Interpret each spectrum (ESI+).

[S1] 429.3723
strong (>30%): 429.372 [precursor] 165.090 [C10H13O2+]
medium (5-30%): 219.137 [C14H19O2+] 205.121 [C13H17O2+] 191.105 [C12H15O2+] 177.090 [C11H13O2+] 175.111 [C12H15O+] 164.082 [C10H12O2+•] 163.111 [C11H15O+] 85.101 [C6H13+] 71.085 [C5H11+] 57.070 [C4H9+]
weak (<5%): 411.362 401.341 303.229 289.214 275.198 261.183 233.152 [C15H21O2+] 201.125 177.126 166.094 149.096 109.101 97.101 95.085 83.085 81.070
Identity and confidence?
Ion formula C29H49O2+; adduct and structure open. Estimated probability 0.96.

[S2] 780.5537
strong (>30%): 780.553 [precursor] 184.072 [C5H15NO4P+]
What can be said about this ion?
Likely formula C44H78NO8P ([M+H]+, ion C44H79NO8P+). Estimated probability 1.00.

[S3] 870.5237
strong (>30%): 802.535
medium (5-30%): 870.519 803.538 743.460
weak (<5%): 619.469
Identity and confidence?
Unknown.

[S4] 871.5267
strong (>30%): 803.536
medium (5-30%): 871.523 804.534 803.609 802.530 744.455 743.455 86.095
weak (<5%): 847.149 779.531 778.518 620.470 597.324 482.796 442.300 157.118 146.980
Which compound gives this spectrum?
Unassigned.

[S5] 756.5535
strong (>30%): 756.552 [precursor] 184.072 [C5H15NO4P+]
Which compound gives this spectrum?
phosphatidylcholine; PC 34:3; C42H78NO8P; [M+H]+. Sum composition; the individual chains are not resolved.

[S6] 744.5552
strong (>30%): 744.552 [precursor] 184.072 [C5H15NO4P+]
weak (<5%): 185.076
Annotation?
Likely formula C41H78NO8P ([M+H]+, ion C41H79NO8P+). Class: Glycerophospholipids. Estimated probability 1.00.

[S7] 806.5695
strong (>30%): 806.569 [precursor] 184.073 [C5H15NO4P+]
weak (<5%): 86.097
What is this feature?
Lipid PC 38:6 (C46H80NO8P, [M+H]+); chains and positions are not fixed. Estimated probability 0.95.

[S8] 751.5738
strong (>30%): 751.571 [precursor]
medium (5-30%): 692.497 [C38H72NNaO6P+ loss of C3H9N] 568.505
weak (<5%): 693.504 569.513 173.151 146.980 115.111 86.096 [C5H12N+] 59.049 [C3H7O+]
Which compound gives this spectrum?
Lipid SM 36:2;O2 (C41H81N2O6P, [M+Na]+); chains and positions are not fixed. Estimated probability 0.96.

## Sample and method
Source: Homo sapiens
Acquired on: 6545 Q-TOF LC/MS
Title: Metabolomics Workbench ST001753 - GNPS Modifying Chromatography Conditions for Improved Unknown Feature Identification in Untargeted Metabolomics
